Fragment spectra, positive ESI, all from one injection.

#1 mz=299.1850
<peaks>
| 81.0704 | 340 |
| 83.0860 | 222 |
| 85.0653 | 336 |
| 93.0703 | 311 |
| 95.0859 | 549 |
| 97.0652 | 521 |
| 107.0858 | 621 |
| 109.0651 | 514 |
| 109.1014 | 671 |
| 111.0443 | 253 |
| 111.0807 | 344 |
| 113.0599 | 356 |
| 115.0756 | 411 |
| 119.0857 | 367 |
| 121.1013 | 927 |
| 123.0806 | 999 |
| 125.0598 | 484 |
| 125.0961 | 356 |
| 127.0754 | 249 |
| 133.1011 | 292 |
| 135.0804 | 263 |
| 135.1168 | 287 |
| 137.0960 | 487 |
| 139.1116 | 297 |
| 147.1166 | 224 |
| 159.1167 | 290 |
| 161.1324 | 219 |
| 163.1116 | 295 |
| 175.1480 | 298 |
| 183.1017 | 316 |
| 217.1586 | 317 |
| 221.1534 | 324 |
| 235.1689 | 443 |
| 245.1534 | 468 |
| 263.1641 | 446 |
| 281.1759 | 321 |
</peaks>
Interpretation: Ion formula C16H27O5+; adduct and structure open. (p = 1.00). tR 444 s.
Assigned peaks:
  281.1759 C16H25O4+ loss of H2O
  263.1641 C16H23O3+ loss of 2 H2O
  245.1534 C16H21O2+ loss of 3 H2O
  235.1689 C15H23O2+ loss of CH2O2 + H2O
  221.1534 C14H21O2+ loss of C2H6O3
  217.1586 C15H21O+ loss of CH6O4
  183.1017 C10H15O3+
  175.1480 C13H19+
  163.1116 C11H15O+
  161.1324 C12H17+
  159.1167 C12H15+
  139.1116 C9H15O+
  127.0754 C7H11O2+
  125.0961 C8H13O+
  125.0598 C7H9O2+
  119.0857 C9H11+
  115.0756 C6H11O2+
  113.0599 C6H9O2+
  111.0807 C7H11O+
  111.0443 C6H7O2+
  109.1014 C8H13+
  109.0651 C7H9O+
  107.0858 C8H11+
  97.0652 C6H9O+
  95.0859 C7H11+
  93.0703 C7H9+
  85.0653 C5H9O+
  83.0860 C6H11+
  81.0704 C6H9+

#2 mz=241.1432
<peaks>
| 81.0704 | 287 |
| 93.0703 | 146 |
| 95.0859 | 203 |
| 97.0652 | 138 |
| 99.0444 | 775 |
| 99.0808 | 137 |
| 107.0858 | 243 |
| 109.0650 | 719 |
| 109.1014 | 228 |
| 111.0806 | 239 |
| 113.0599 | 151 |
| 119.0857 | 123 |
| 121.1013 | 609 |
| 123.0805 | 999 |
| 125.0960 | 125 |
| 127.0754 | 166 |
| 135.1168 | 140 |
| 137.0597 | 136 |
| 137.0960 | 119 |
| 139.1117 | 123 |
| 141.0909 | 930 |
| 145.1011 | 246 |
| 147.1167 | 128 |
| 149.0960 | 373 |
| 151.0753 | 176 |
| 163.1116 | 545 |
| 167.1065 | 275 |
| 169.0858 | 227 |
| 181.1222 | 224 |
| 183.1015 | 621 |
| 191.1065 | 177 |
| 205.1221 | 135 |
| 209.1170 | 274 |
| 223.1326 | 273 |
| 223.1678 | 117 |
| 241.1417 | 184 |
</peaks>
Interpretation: Ion formula C13H21O4+; adduct and structure open. (p = 1.00). tR 446 s.
Assigned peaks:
  241.1417 C13H21O4+ (precursor)
  223.1326 C13H19O3+ loss of H2O
  209.1170 C12H17O3+ loss of CH4O
  205.1221 C13H17O2+ loss of 2 H2O
  191.1065 C12H15O2+ loss of CH6O2
  183.1015 C10H15O3+ loss of C3H6O
  181.1222 C11H17O2+ loss of C2H4O2
  169.0858 C9H13O3+ loss of C4H8O
  167.1065 C10H15O2+ loss of C3H6O2
  163.1116 C11H15O+ loss of C2H6O3
  151.0753 C9H11O2+ loss of C4H10O2
  145.1011 C11H13+ loss of C2H8O4
  141.0909 C8H13O2+
  139.1117 C9H15O+
  137.0597 C8H9O2+
  127.0754 C7H11O2+
  125.0960 C8H13O+
  119.0857 C9H11+
  113.0599 C6H9O2+
  111.0806 C7H11O+
  109.1014 C8H13+
  109.0650 C7H9O+
  107.0858 C8H11+
  99.0808 C6H11O+
  99.0444 C5H7O2+
  97.0652 C6H9O+
  95.0859 C7H11+
  93.0703 C7H9+
  81.0704 C6H9+

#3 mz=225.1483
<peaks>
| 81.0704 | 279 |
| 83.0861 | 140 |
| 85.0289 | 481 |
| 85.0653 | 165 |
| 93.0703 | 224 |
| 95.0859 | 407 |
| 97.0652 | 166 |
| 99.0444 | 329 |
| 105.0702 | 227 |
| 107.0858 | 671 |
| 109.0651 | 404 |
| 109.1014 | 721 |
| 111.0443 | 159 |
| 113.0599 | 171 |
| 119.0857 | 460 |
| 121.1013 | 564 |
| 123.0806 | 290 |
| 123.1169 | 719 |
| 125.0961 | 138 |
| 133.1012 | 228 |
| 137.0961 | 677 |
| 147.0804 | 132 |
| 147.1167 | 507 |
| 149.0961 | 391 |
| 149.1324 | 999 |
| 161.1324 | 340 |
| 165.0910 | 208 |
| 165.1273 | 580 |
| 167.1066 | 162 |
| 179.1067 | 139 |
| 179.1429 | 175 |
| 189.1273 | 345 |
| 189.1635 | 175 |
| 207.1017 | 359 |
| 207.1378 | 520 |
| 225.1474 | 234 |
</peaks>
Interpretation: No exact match. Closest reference: Walleminone, C=C1CC(O)C(O)C(C)C(=O)CC2C1CC2(C)C ([M+H]+ 253.1798), shifted by -28.0313 (-C2H4). Ion C13H21O3+, neutral C13H20O3. The link is tentative. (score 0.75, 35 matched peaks). tR 446 s.
Assigned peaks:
  225.1474 C13H21O3+ (precursor)
  207.1378 C13H19O2+ loss of H2O
  189.1273 C13H17O+ loss of 2 H2O
  179.1429 C12H19O+ loss of CH2O2
  179.1067 C11H15O2+ loss of C2H6O
  167.1066 C10H15O2+ loss of C3H6O
  165.0910 C10H13O2+ loss of C3H8O
  161.1324 C12H17+ loss of CH2O2 + H2O
  125.0961 C8H13O+
  119.0857 C9H11+
  109.1014 C8H13+
  109.0651 C7H9O+
  107.0858 C8H11+
  105.0702 C8H9+
  99.0444 C5H7O2+
  97.0652 C6H9O+
  95.0859 C7H11+
  93.0703 C7H9+
  85.0653 C5H9O+
  85.0289 C4H5O2+
  83.0861 C6H11+
  81.0704 C6H9+

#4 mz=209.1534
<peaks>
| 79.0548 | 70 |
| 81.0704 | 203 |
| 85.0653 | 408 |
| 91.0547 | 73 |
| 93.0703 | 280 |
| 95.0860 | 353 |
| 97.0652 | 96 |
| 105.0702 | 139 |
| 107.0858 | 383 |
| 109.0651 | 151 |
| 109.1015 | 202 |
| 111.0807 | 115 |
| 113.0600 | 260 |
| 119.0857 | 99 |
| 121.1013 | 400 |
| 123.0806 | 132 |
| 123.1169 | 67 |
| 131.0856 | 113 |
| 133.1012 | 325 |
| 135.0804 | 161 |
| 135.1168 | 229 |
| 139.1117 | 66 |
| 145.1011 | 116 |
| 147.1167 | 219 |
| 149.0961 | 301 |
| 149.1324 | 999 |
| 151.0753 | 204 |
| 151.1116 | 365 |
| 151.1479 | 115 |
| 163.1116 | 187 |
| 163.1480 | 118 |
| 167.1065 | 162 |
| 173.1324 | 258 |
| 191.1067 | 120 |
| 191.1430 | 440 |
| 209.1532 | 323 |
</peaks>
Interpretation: Ion formula C13H21O2+; adduct and structure open. (p = 1.00). tR 447 s.
Assigned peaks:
  209.1532 C13H21O2+ (precursor)
  191.1430 C13H19O+ loss of H2O
  173.1324 C13H17+ loss of 2 H2O
  167.1065 C10H15O2+ loss of C3H6
  163.1480 C12H19+ loss of CH2O2
  163.1116 C11H15O+ loss of C2H6O
  151.1479 C11H19+ loss of C2H2O2
  151.1116 C10H15O+ loss of C3H6O
  151.0753 C9H11O2+ loss of C4H10
  149.1324 C11H17+ loss of C2H4O2
  145.1011 C11H13+ loss of C2H8O2
  139.1117 C9H15O+ loss of C4H6O
  131.0856 C10H11+ loss of C3H10O2
  119.0857 C9H11+ loss of C4H10O2
  113.0600 C6H9O2+ loss of C7H12
  111.0807 C7H11O+ loss of C6H10O
  109.1015 C8H13+
  109.0651 C7H9O+
  107.0858 C8H11+
  105.0702 C8H9+
  97.0652 C6H9O+
  95.0860 C7H11+
  93.0703 C7H9+
  91.0547 C7H7+
  85.0653 C5H9O+
  81.0704 C6H9+
  79.0548 C6H7+

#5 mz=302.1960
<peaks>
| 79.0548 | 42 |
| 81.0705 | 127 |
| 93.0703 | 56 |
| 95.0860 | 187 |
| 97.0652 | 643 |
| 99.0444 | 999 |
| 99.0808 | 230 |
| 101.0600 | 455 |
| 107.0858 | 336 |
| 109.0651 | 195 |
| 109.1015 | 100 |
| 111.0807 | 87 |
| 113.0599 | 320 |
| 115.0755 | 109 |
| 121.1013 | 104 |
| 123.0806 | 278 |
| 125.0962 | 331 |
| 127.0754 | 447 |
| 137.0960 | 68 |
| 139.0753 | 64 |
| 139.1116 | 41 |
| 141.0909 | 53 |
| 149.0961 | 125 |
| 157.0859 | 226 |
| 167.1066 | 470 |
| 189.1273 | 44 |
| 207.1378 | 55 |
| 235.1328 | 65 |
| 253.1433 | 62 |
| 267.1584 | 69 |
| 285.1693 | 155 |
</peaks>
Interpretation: Ion formula C15H28NO5+; adduct and structure open. (p = 0.98). tR 448 s.
Assigned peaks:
  253.1433 C14H21O4+ loss of CH7NO
  235.1328 C14H19O3+ loss of CH9NO2
  207.1378 C13H19O2+ loss of C2H9NO3
  189.1273 C13H17O+
  167.1066 C10H15O2+
  157.0859 C8H13O3+
  141.0909 C8H13O2+
  139.1116 C9H15O+
  139.0753 C8H11O2+
  127.0754 C7H11O2+
  125.0962 C8H13O+
  115.0755 C6H11O2+
  113.0599 C6H9O2+
  111.0807 C7H11O+
  109.1015 C8H13+
  109.0651 C7H9O+
  107.0858 C8H11+
  101.0600 C5H9O2+
  99.0808 C6H11O+
  99.0444 C5H7O2+
  97.0652 C6H9O+
  95.0860 C7H11+
  93.0703 C7H9+
  81.0705 C6H9+
  79.0548 C6H7+

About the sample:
Source given for the study: environmental samples
Instrument: Q Exactive
Material: seawater dissolved organic matter
Extract: PPL solid-phase extraction
Project: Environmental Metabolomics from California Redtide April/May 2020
